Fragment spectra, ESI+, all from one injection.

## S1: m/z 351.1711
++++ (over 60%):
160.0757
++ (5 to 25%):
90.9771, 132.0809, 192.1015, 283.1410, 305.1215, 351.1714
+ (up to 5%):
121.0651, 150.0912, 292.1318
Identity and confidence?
The ion is C21H23N2O3+. Another ion of the same compound would help confirm this. Estimated probability 0.92. Elutes at 276 s.
Assigned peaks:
121.0651 = C8H9O+
132.0809 = C9H10N+
150.0912 = C9H12NO+
160.0757 = C10H10NO+
192.1015 = C11H14NO2+
292.1318 = C19H18NO2+ (C2H5NO lost)
351.1714 = precursor

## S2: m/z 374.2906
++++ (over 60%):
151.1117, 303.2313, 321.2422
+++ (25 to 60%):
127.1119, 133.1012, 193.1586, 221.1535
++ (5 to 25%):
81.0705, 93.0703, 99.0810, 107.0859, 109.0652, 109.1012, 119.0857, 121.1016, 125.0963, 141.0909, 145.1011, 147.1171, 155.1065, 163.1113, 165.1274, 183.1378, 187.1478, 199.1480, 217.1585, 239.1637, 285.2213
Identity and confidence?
Likely formula C20H36O5 ([M+NH4]+, ion C20H40NO5+). Class: Prenol lipids. Estimated probability 0.91. Elutes at 299 s.
Assigned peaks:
81.0705 = C6H9+
93.0703 = C7H9+
99.0810 = C6H11O+
107.0859 = C8H11+
109.0652 = C7H9O+
109.1012 = C8H13+
119.0857 = C9H11+
121.1016 = C9H13+
125.0963 = C8H13O+
127.1119 = C8H15O+
133.1012 = C10H13+
141.0909 = C8H13O2+
145.1011 = C11H13+
147.1171 = C11H15+
151.1117 = C10H15O+
155.1065 = C9H15O2+
163.1113 = C11H15O+
165.1274 = C11H17O+
183.1378 = C11H19O2+
187.1478 = C14H19+
193.1586 = C13H21O+
199.1480 = C15H19+
285.2213 = C20H29O+ (H11NO4 lost)
303.2313 = C20H31O2+ (H9NO3 lost)
321.2422 = C20H33O3+ (2 H2O + NH3 lost)

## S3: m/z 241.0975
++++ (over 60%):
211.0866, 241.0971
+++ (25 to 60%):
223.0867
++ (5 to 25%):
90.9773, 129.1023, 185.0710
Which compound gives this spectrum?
Likely formula C14H12N2O2 ([M+H]+, ion C14H13N2O2+). Estimated probability 0.99. Elutes at 297 s.
Assigned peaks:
185.0710 = C11H9N2O+ (C3H4O lost)
211.0866 = C13H11N2O+ (CH2O lost)
223.0867 = C14H11N2O+ (H2O lost)
241.0971 = precursor
Candidates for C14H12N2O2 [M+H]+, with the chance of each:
3-hydroxy-1-(9H-pyrido[3,4-b]indol-1-yl)propan-1-one, O=C(CCO)c1nccc2c1[nH]c1ccccc12 (in silico), p=21%
not listed, p=79%

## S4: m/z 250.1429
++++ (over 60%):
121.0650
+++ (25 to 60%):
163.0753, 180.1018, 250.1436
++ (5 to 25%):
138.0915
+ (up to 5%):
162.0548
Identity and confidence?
The ion is C14H20NO3+. Estimated probability 0.99. Elutes at 295 s.
Assigned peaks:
121.0650 = C8H9O+
138.0915 = C8H12NO+
162.0548 = C9H8NO2+ (C5H12O lost)
163.0753 = C10H11O2+ (C4H9NO lost)
180.1018 = C10H14NO2+ (C4H6O lost)
250.1436 = precursor

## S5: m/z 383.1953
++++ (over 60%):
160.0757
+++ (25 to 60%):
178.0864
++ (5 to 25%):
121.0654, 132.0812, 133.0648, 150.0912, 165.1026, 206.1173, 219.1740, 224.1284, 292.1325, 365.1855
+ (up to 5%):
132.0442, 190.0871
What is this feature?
Likely formula C22H26N2O4 ([M+H]+, ion C22H27N2O4+). Estimated probability 0.94. Elutes at 297 s.
Assigned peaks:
121.0654 = C8H9O+
132.0442 = C8H6NO+
132.0812 = C9H10N+
133.0648 = C9H9O+
150.0912 = C9H12NO+
160.0757 = C10H10NO+
165.1026 = C9H13N2O+
178.0864 = C10H12NO2+
190.0871 = C11H12NO2+
206.1173 = C12H16NO2+
219.1740 = C15H23O+
224.1284 = C12H18NO3+
292.1325 = C19H18NO2+ (C3H9NO2 lost)
365.1855 = C22H25N2O3+ (H2O lost)

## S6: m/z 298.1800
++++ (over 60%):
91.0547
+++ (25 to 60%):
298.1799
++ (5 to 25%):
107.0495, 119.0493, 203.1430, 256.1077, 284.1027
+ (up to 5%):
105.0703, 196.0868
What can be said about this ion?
The ion is C19H24NO2+. Estimated probability 0.98. Elutes at 301 s.
Assigned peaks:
91.0547 = C7H7+
105.0703 = C8H9+
107.0495 = C7H7O+
119.0493 = C8H7O+
203.1430 = C14H19O+ (C5H5NO lost)
298.1799 = precursor

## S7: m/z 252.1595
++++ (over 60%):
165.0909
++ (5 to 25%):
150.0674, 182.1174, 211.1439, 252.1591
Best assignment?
The ion is C14H22NO3+. Class: Benzene and substituted derivatives. Estimated probability 1.00. Elutes at 277 s.
Assigned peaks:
165.0909 = C10H13O2+ (C4H9NO lost)
182.1174 = C10H16NO2+ (C4H6O lost)
252.1591 = precursor

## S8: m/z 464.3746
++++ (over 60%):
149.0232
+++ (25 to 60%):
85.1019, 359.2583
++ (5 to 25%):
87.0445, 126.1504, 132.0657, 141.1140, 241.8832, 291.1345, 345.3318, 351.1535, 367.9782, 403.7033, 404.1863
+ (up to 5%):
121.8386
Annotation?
The ion is C28H50NO4+. Class: Benzene and substituted derivatives. Estimated probability 0.94. Elutes at 281 s.
Assigned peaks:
85.1019 = C6H13+
87.0445 = C4H7O2+
149.0232 = C8H5O3+
Candidates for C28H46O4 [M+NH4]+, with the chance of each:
Didecyl phthalate, CCCCCCCCCCOC(=O)c1ccccc1C(=O)OCCCCCCCCCC, p=14%
not listed, p=86%

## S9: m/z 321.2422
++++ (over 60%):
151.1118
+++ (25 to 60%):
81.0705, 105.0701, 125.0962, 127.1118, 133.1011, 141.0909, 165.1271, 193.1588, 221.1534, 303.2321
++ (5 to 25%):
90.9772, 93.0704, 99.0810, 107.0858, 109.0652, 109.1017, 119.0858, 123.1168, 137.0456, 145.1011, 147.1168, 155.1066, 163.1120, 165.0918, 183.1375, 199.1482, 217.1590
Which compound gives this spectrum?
The ion is C20H33O3+. Estimated probability 1.00. Elutes at 298 s.
Assigned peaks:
81.0705 = C6H9+
93.0704 = C7H9+
99.0810 = C6H11O+
105.0701 = C8H9+
107.0858 = C8H11+
109.0652 = C7H9O+
109.1017 = C8H13+
119.0858 = C9H11+
123.1168 = C9H15+
125.0962 = C8H13O+
127.1118 = C8H15O+
133.1011 = C10H13+
141.0909 = C8H13O2+
145.1011 = C11H13+
147.1168 = C11H15+
151.1118 = C10H15O+
155.1066 = C9H15O2+
163.1120 = C11H15O+
165.0918 = C10H13O2+
165.1271 = C11H17O+
183.1375 = C11H19O2+
193.1588 = C13H21O+
217.1590 = C15H21O+
221.1534 = C14H21O2+
303.2321 = C20H31O2+ (H2O lost)

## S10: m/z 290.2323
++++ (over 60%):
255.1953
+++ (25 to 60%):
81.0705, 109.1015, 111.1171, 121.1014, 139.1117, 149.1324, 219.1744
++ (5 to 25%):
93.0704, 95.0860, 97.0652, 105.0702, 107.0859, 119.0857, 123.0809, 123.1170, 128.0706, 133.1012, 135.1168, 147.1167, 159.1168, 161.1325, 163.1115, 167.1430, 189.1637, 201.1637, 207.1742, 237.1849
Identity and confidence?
The ion is C15H32NO4+. Estimated probability 1.00. Elutes at 301 s.
Assigned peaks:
81.0705 = C6H9+
93.0704 = C7H9+
95.0860 = C7H11+
97.0652 = C6H9O+
105.0702 = C8H9+
107.0859 = C8H11+
109.1015 = C8H13+
111.1171 = C8H15+
119.0857 = C9H11+
121.1014 = C9H13+
123.0809 = C8H11O+
123.1170 = C9H15+
133.1012 = C10H13+
135.1168 = C10H15+
139.1117 = C9H15O+
147.1167 = C11H15+
149.1324 = C11H17+
159.1168 = C12H15+
161.1325 = C12H17+
189.1637 = C14H21+
201.1637 = C15H21+ (H11NO4 lost)
207.1742 = C14H23O+ (CH9NO3 lost)
219.1744 = C15H23O+ (H9NO3 lost)
237.1849 = C15H25O2+ (2 H2O + NH3 lost)
255.1953 = C15H27O3+ (H2O + NH3 lost)

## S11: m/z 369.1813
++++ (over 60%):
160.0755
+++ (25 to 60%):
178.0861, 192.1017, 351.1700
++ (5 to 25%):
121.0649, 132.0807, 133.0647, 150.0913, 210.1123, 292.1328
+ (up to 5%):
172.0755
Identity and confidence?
Likely formula C21H24N2O4 ([M+H]+, ion C21H25N2O4+). Estimated probability 0.97. Elutes at 276 s.
Assigned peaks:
121.0649 = C8H9O+
132.0807 = C9H10N+
133.0647 = C9H9O+
150.0913 = C9H12NO+
160.0755 = C10H10NO+
172.0755 = C11H10NO+
178.0861 = C10H12NO2+
192.1017 = C11H14NO2+
210.1123 = C11H16NO3+
292.1328 = C19H18NO2+ (C2H7NO2 lost)
351.1700 = C21H23N2O3+ (H2O lost)

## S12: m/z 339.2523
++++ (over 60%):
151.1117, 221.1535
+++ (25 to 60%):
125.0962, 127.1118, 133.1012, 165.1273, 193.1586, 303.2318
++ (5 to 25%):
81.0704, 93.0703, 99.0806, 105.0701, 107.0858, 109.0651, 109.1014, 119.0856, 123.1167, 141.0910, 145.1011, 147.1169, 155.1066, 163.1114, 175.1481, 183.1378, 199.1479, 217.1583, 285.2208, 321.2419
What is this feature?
The ion is C20H35O4+. Estimated probability 1.00. Elutes at 299 s.
Assigned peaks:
81.0704 = C6H9+
93.0703 = C7H9+
99.0806 = C6H11O+
105.0701 = C8H9+
107.0858 = C8H11+
109.0651 = C7H9O+
109.1014 = C8H13+
119.0856 = C9H11+
123.1167 = C9H15+
125.0962 = C8H13O+
127.1118 = C8H15O+
133.1012 = C10H13+
141.0910 = C8H13O2+
145.1011 = C11H13+
147.1169 = C11H15+
151.1117 = C10H15O+
155.1066 = C9H15O2+
163.1114 = C11H15O+
165.1273 = C11H17O+
175.1481 = C13H19+
183.1378 = C11H19O2+
193.1586 = C13H21O+
221.1535 = C14H21O2+
285.2208 = C20H29O+ (3 H2O lost)
303.2318 = C20H31O2+ (2 H2O lost)
321.2419 = C20H33O3+ (H2O lost)

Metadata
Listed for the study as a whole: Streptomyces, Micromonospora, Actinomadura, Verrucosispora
Acquired on: Q Exactive
Study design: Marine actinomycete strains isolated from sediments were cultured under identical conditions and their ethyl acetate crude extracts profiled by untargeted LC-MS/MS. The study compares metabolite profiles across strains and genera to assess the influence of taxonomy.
Sample: strain: PTE-027; medium: medium A1; time: 7 days; material: bacterial culture crude extract; extract: ethyl acetate; method: Q Exactive, C18, positive mode
Title: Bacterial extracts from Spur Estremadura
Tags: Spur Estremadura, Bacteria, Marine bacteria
